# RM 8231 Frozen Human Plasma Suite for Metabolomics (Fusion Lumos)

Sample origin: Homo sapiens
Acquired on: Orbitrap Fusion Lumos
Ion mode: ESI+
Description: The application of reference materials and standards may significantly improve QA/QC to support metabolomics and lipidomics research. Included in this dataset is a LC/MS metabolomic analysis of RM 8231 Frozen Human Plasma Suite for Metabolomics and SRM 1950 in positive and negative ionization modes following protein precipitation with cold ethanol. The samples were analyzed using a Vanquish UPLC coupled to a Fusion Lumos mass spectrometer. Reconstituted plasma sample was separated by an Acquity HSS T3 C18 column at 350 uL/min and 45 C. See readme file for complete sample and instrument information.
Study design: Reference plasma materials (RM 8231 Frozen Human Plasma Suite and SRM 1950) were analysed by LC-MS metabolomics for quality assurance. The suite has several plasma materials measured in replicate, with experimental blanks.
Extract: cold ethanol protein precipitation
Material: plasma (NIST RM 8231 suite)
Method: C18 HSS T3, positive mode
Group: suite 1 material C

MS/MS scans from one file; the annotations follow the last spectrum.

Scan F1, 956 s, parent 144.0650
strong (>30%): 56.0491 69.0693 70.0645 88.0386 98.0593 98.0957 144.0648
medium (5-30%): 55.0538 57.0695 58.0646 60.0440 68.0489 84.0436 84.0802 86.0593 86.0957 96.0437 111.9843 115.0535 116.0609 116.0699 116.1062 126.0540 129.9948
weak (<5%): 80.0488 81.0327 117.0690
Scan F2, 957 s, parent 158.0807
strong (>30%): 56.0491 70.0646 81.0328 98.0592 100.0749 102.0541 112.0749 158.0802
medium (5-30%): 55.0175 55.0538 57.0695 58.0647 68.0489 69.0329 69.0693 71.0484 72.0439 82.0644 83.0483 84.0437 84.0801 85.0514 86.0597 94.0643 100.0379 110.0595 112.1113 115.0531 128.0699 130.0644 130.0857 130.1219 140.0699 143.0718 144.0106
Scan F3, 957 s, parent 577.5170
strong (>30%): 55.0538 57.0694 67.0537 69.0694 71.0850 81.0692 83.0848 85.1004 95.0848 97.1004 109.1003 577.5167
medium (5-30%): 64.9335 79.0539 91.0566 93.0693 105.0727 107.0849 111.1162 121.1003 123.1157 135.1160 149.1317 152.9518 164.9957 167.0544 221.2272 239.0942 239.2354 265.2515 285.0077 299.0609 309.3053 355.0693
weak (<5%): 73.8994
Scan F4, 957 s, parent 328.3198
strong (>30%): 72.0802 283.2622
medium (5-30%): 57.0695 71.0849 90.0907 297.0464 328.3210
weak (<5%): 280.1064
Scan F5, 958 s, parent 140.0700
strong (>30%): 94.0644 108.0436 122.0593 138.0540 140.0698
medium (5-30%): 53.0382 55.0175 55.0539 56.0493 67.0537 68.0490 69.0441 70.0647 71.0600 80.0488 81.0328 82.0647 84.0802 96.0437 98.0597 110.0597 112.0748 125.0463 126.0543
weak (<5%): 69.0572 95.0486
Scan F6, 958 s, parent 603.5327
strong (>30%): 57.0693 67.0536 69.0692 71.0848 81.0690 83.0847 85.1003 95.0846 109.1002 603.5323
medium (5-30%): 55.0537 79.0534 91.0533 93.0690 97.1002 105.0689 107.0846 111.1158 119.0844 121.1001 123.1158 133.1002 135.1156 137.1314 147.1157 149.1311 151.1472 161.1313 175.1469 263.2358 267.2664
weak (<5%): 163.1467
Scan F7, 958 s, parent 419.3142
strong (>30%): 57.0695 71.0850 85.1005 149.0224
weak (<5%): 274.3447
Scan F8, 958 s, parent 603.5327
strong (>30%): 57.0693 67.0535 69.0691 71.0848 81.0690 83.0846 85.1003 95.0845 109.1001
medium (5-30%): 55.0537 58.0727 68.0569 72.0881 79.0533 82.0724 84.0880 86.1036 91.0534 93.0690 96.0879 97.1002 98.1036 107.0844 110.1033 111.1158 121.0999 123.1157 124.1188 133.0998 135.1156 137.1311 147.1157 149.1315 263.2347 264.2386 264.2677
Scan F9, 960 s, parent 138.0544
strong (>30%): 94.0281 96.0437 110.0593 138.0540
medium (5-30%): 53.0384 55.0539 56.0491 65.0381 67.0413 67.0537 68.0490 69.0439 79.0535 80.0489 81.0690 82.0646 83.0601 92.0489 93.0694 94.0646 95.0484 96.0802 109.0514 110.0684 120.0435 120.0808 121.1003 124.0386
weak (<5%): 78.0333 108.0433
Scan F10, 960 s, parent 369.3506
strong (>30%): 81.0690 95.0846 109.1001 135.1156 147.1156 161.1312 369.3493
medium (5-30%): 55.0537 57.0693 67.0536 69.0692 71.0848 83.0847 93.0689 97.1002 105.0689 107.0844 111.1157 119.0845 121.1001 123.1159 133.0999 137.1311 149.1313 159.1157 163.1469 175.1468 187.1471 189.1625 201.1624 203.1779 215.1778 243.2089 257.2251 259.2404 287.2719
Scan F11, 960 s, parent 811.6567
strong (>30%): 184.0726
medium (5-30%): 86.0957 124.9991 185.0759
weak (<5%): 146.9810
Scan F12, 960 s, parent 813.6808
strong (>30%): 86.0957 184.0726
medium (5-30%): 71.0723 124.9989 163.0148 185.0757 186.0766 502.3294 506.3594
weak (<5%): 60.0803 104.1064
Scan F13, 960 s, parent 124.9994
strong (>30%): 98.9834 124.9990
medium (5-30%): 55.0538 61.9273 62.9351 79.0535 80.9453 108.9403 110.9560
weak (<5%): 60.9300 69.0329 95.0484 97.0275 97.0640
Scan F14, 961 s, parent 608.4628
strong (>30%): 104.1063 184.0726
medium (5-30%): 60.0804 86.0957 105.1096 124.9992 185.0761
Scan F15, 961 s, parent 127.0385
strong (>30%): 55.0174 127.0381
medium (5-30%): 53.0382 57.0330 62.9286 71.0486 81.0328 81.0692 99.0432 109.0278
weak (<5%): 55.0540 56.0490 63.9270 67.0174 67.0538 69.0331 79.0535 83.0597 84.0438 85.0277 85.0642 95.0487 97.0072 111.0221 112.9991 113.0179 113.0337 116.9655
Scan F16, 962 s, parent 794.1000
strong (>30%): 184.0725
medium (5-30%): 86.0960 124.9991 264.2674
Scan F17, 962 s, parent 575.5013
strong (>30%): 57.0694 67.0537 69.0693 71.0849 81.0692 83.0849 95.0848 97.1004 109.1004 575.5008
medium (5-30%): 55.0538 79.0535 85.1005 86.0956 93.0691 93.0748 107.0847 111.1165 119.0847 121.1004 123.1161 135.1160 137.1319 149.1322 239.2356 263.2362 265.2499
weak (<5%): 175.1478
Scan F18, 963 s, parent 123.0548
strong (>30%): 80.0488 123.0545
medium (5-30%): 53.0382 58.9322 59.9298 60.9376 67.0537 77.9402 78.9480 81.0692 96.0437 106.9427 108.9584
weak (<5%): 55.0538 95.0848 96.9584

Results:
F1 (144.0650): The ion is C6H10NO3+.
Peak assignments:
m/z 144.0648 precursor
m/z 126.0540 C6H8NO2+
m/z 116.0699 C5H10NO2+
m/z 98.0593 C5H8NO+
m/z 96.0437 C5H6NO+
m/z 88.0386 C3H6NO2+
m/z 86.0593 C4H8NO+
m/z 84.0436 C4H6NO+
m/z 81.0327 C5H5O+
m/z 80.0488 C5H6N+
m/z 70.0645 C4H8N+
m/z 69.0693 C5H9+
m/z 68.0489 C4H6N+
m/z 60.0440 C2H6NO+
m/z 58.0646 C3H8N+
m/z 57.0695 C4H9+
m/z 56.0491 C3H6N+
m/z 55.0538 C4H7+
F2 (158.0807): C7H12NO3+; most likely C7H11NO3 as [M+H]+. No structure assigned.
Peak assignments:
m/z 158.0802 precursor
m/z 140.0699 C7H10NO2+
m/z 130.0857 C6H12NO2+
m/z 128.0699 C6H10NO2+
m/z 112.0749 C6H10NO+
m/z 110.0595 C6H8NO+
m/z 102.0541 C4H8NO2+
m/z 100.0749 C5H10NO+
m/z 100.0379 C4H6NO2+
m/z 98.0592 C5H8NO+
m/z 94.0643 C6H8N+
m/z 86.0597 C4H8NO+
m/z 84.0801 C5H10N+
m/z 84.0437 C4H6NO+
m/z 83.0483 C5H7O+
m/z 82.0644 C5H8N+
m/z 81.0328 C5H5O+
m/z 72.0439 C3H6NO+
m/z 71.0484 C4H7O+
m/z 70.0646 C4H8N+
m/z 69.0693 C5H9+
m/z 69.0329 C4H5O+
m/z 68.0489 C4H6N+
m/z 58.0647 C3H8N+
m/z 57.0695 C4H9+
m/z 56.0491 C3H6N+
m/z 55.0538 C4H7+
m/z 55.0175 C3H3O+
F3 (577.5170): Tentative composition C37H69O4+.
Peak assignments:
m/z 577.5167 precursor
m/z 265.2515 C18H33O+
m/z 239.2354 C16H31O+
m/z 149.1317 C11H17+
m/z 135.1160 C10H15+
m/z 123.1157 C9H15+
m/z 121.1003 C9H13+
m/z 111.1162 C8H15+
m/z 109.1003 C8H13+
m/z 107.0849 C8H11+
m/z 97.1004 C7H13+
m/z 95.0848 C7H11+
m/z 93.0693 C7H9+
m/z 85.1004 C6H13+
m/z 83.0848 C6H11+
m/z 81.0692 C6H9+
m/z 79.0539 C6H7+
m/z 71.0850 C5H11+
m/z 69.0694 C5H9+
m/z 67.0537 C5H7+
m/z 57.0694 C4H9+
m/z 55.0538 C4H7+
F4 (328.3198): C20H42NO2+; most likely C20H41NO2 as [M+H]+. No structure assigned.
Ranked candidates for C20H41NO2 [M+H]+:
2-(dimethylamino)ethyl hexadecanoate, CCCCCCCCCCCCCCCC(=O)OCCN(C)C: 16%
1-(dimethylamino)ethyl hexadecanoate, CCCCCCCCCCCCCCCC(=O)OC(C)N(C)C: 9%
something else: 75%
Peak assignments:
m/z 328.3210 precursor
m/z 90.0907 C4H12NO+
m/z 72.0802 C4H10N+
m/z 71.0849 C5H11+
m/z 57.0695 C4H9+
F5 (140.0700): The ion is C7H10NO2+.
Peak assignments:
m/z 140.0698 precursor
m/z 126.0543 C6H8NO2+
m/z 122.0593 C7H8NO+
m/z 112.0748 C6H10NO+
m/z 110.0597 C6H8NO+
m/z 108.0436 C6H6NO+
m/z 98.0597 C5H8NO+
m/z 96.0437 C5H6NO+
m/z 95.0486 C6H7O+
m/z 94.0644 C6H8N+
m/z 84.0802 C5H10N+
m/z 82.0647 C5H8N+
m/z 81.0328 C5H5O+
m/z 80.0488 C5H6N+
m/z 70.0647 C4H8N+
m/z 68.0490 C4H6N+
m/z 67.0537 C5H7+
m/z 56.0493 C3H6N+
m/z 55.0539 C4H7+
m/z 55.0175 C3H3O+
m/z 53.0382 C4H5+
F6 (603.5327): The ion is C39H71O4+. Class: Glycerolipids.
Peak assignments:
m/z 603.5323 precursor
m/z 267.2664 C18H35O+
m/z 263.2358 C18H31O+
m/z 175.1469 C13H19+
m/z 163.1467 C12H19+
m/z 161.1313 C12H17+
m/z 151.1472 C11H19+
m/z 149.1311 C11H17+
m/z 147.1157 C11H15+
m/z 137.1314 C10H17+
m/z 135.1156 C10H15+
m/z 133.1002 C10H13+
m/z 123.1158 C9H15+
m/z 121.1001 C9H13+
m/z 119.0844 C9H11+
m/z 111.1158 C8H15+
m/z 109.1002 C8H13+
m/z 107.0846 C8H11+
m/z 105.0689 C8H9+
m/z 97.1002 C7H13+
m/z 95.0846 C7H11+
m/z 93.0690 C7H9+
m/z 91.0533 C7H7+
m/z 85.1003 C6H13+
m/z 83.0847 C6H11+
m/z 81.0690 C6H9+
m/z 79.0534 C6H7+
m/z 71.0848 C5H11+
m/z 69.0692 C5H9+
m/z 67.0536 C5H7+
m/z 57.0693 C4H9+
m/z 55.0537 C4H7+
F7 (419.3142): Ion C26H43O4+; neutral C26H42O4, RDBE 6; structure open.
Peak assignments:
m/z 149.0224 C8H5O3+
m/z 85.1005 C6H13+
m/z 71.0850 C5H11+
m/z 57.0695 C4H9+
F8 (603.5327): The ion is C39H71O4+.
Peak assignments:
m/z 263.2347 C18H31O+
m/z 149.1315 C11H17+
m/z 147.1157 C11H15+
m/z 137.1311 C10H17+
m/z 135.1156 C10H15+
m/z 133.0998 C10H13+
m/z 123.1157 C9H15+
m/z 121.0999 C9H13+
m/z 111.1158 C8H15+
m/z 109.1001 C8H13+
m/z 107.0844 C8H11+
m/z 97.1002 C7H13+
m/z 95.0845 C7H11+
m/z 93.0690 C7H9+
m/z 91.0534 C7H7+
m/z 85.1003 C6H13+
m/z 83.0846 C6H11+
m/z 81.0690 C6H9+
m/z 79.0533 C6H7+
m/z 71.0848 C5H11+
m/z 69.0691 C5H9+
m/z 67.0535 C5H7+
m/z 57.0693 C4H9+
m/z 55.0537 C4H7+
F9 (138.0544): The ion is C7H8NO2+.
Peak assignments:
m/z 138.0540 precursor
m/z 124.0386 C6H6NO2+
m/z 120.0435 C7H6NO+
m/z 110.0593 C6H8NO+
m/z 109.0514 C6H7NO+•
m/z 108.0433 C6H6NO+
m/z 96.0437 C5H6NO+
m/z 95.0484 C6H7O+
m/z 94.0646 C6H8N+
m/z 94.0281 C5H4NO+
m/z 92.0489 C6H6N+
m/z 82.0646 C5H8N+
m/z 80.0489 C5H6N+
m/z 79.0535 C6H7+
m/z 78.0333 C5H4N+
m/z 68.0490 C4H6N+
m/z 67.0537 C5H7+
m/z 65.0381 C5H5+
m/z 56.0491 C3H6N+
m/z 55.0539 C4H7+
m/z 53.0384 C4H5+
F10 (369.3506): The ion is C27H45+. Class: Steroids and steroid derivatives.
Peak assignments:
m/z 369.3493 precursor
m/z 287.2719 C21H35+
m/z 259.2404 C19H31+
m/z 257.2251 C19H29+
m/z 243.2089 C18H27+
m/z 215.1778 C16H23+
m/z 203.1779 C15H23+
m/z 201.1624 C15H21+
m/z 189.1625 C14H21+
m/z 187.1471 C14H19+
m/z 175.1468 C13H19+
m/z 163.1469 C12H19+
m/z 161.1312 C12H17+
m/z 159.1157 C12H15+
m/z 149.1313 C11H17+
m/z 147.1156 C11H15+
m/z 137.1311 C10H17+
m/z 135.1156 C10H15+
m/z 133.0999 C10H13+
m/z 123.1159 C9H15+
m/z 121.1001 C9H13+
m/z 119.0845 C9H11+
m/z 111.1157 C8H15+
m/z 109.1001 C8H13+
m/z 107.0844 C8H11+
m/z 105.0689 C8H9+
m/z 97.1002 C7H13+
m/z 95.0846 C7H11+
m/z 93.0689 C7H9+
m/z 83.0847 C6H11+
m/z 81.0690 C6H9+
m/z 71.0848 C5H11+
m/z 69.0692 C5H9+
m/z 67.0536 C5H7+
m/z 57.0693 C4H9+
m/z 55.0537 C4H7+
F11 (811.6567): Not annotated.
F12 (813.6808): [M+H]+ of SM 42:2;O2, C47H93N2O6P (rule-based lipid annotation). Sum composition; the individual chains are not resolved.
Peak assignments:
m/z 184.0726 C5H15NO4P+
m/z 163.0148 C5H8O4P+
m/z 124.9989 C2H6O4P+
m/z 104.1064 C5H14NO+
m/z 86.0957 C5H12N+
m/z 60.0803 C3H10N+
F13 (124.9994): The ion is C2H6O4P+. Possibly formed in the source.
Peak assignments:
m/z 124.9990 precursor
m/z 98.9834 H4O4P+
F14 (608.4628): [M+H]+ of LPC 24:0, C32H66NO7P (rule-based lipid annotation). Branching and the place of the chain on the backbone are not determined.
Peak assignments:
m/z 184.0726 C5H15NO4P+
m/z 124.9992 C2H6O4P+
m/z 104.1063 C5H14NO+
m/z 86.0957 C5H12N+
m/z 60.0804 C3H10N+
F15 (127.0385): The ion is C6H7O3+.
Peak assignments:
m/z 127.0381 precursor
m/z 109.0278 C6H5O2+
m/z 99.0432 C5H7O2+
m/z 85.0277 C4H5O2+
m/z 81.0328 C5H5O+
m/z 71.0486 C4H7O+
m/z 69.0331 C4H5O+
m/z 67.0174 C4H3O+
m/z 57.0330 C3H5O+
m/z 55.0540 C4H7+
m/z 55.0174 C3H3O+
m/z 53.0382 C4H5+
F16 (794.1000): Unknown.
F17 (575.5013): C37H67O4+; most likely C37H68O5 as [M+H-H2O]+. No structure assigned. Class: Glycerolipids.
Peak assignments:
m/z 575.5008 precursor
m/z 265.2499 C18H33O+
m/z 239.2356 C16H31O+
m/z 175.1478 C13H19+
m/z 149.1322 C11H17+
m/z 137.1319 C10H17+
m/z 135.1160 C10H15+
m/z 123.1161 C9H15+
m/z 121.1004 C9H13+
m/z 119.0847 C9H11+
m/z 111.1165 C8H15+
m/z 109.1004 C8H13+
m/z 107.0847 C8H11+
m/z 97.1004 C7H13+
m/z 95.0848 C7H11+
m/z 93.0691 C7H9+
m/z 85.1005 C6H13+
m/z 83.0849 C6H11+
m/z 81.0692 C6H9+
m/z 79.0535 C6H7+
m/z 71.0849 C5H11+
m/z 69.0693 C5H9+
m/z 67.0537 C5H7+
m/z 57.0694 C4H9+
m/z 55.0538 C4H7+
F18 (123.0548): Nicotinamide, NC(=O)c1cccnc1; C6H6N2O, [M+H]+. No standard was run. Class: Pyridines and derivatives.
Ranked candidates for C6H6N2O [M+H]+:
Nicotinamide, NC(=O)c1cccnc1: 96%
something else: 4%
Peak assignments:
m/z 123.0545 precursor
m/z 96.0437 C5H6NO+
m/z 80.0488 C5H6N+
m/z 67.0537 C5H7+
m/z 55.0538 C4H7+
m/z 53.0382 C4H5+
